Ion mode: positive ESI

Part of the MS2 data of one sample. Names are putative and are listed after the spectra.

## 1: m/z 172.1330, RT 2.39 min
172.1317, 100 (C9H18NO2+ (precursor))
154.1218, 52 (C9H16NO+ (H2O lost))
143.1076, 15
155.1250, 9
109.1029, 8
91.0560, 6
119.0811, 6
152.0325, 4
149.9393, 4
155.1644, 4
83.0724, 4
111.1127, 4
120.0872, 4
169.0950, 4
142.0154, 4
142.0365, 4
134.0154, 3
148.0196, 3
97.9884, 3
125.0930, 3
143.0840, 3
114.9688, 3
## 2: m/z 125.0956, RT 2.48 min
125.0962, 100 (C8H13O+ (precursor))
97.1000, 23 (C7H13+ (CO lost))
79.0543, 21 (C6H7+ (C2H6O lost))
81.0689, 7 (C6H9+ (C2H4O lost))
80.0557, 7
91.0522, 6
107.0848, 5 (C8H11+ (H2O lost))
115.9408, 4
84.9636, 3
## 3: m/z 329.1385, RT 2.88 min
237.0909, 100 (C16H13O2+ (C3H8O3 lost))
311.1271, 72 (C19H19O4+ (H2O lost))
211.0748, 29 (C14H11O2+)
241.0853, 28 (C15H13O3+ (C4H8O2 lost))
293.1167, 22 (C19H17O3+ (2 H2O lost))
219.0795, 21 (C16H11O+)
275.1068, 19
312.1315, 15
238.0940, 14
249.0927, 11
209.0958, 9 (C15H13O+)
251.1049, 9 (C17H15O2+ (C2H6O3 lost))
225.0915, 8
199.0758, 8
191.0845, 8 (C15H11+)
223.0757, 8
218.0731, 6
166.0808, 6
265.1238, 6
194.0732, 5
229.0996, 5 (C18H13+)
165.0692, 5 (C13H9+)
## 4: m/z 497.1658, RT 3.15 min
151.0383, 100 (C8H7O3+)
185.0773, 29
313.0921, 26
169.0488, 20 (C8H9O4+)
89.0586, 17 (C4H9O2+)
295.0808, 13 (C14H15O7+)
152.0396, 10
153.0533, 9 (C8H9O3+)
186.0833, 9
133.0846, 8 (C6H13O3+)
267.1189, 8
495.2576, 8
127.0373, 6
139.0434, 5
154.0614, 5
125.0576, 4
251.1643, 4
184.0753, 4
268.1203, 4
314.0981, 4
349.1808, 4
495.3029, 4
## 5: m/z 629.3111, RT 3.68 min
297.1481, 100 (C19H21O3+)
279.1373, 74 (C19H19O2+)
223.0733, 22
280.1416, 22
237.0913, 21
315.1563, 20
298.1505, 17
211.0771, 15
251.1030, 10
199.0754, 8 (C13H11O2+)
195.0805, 7 (C14H11O+)
238.0954, 7
225.0892, 7 (C15H13O2+)
295.1333, 6
316.1589, 5
251.1419, 5 (C18H19O+)
218.0691, 5
233.0940, 5
209.1034, 5
261.1352, 4
297.1027, 4
197.0548, 4

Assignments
1 (172.1330): Ion formula C9H18NO2+; adduct and structure open. May be an in-source fragment.
2 (125.0956): Ion formula C8H13O+; adduct and structure open. May be an in-source fragment.
3 (329.1385): Likely formula C19H20O5 ([M+H]+, ion C19H21O5+).
4 (497.1658): Likely formula C23H28O12 ([M+H]+, ion C23H29O12+).
Possible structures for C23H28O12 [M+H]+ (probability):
COc1cc(C(=O)OCC2OC(Oc3cc(OC)c(OC)c(OC)c3)C(O)C(O)C2O)ccc1O (0.52)
something else (0.48)
5 (629.3111): Ion formula C38H45O8+; adduct and structure open.
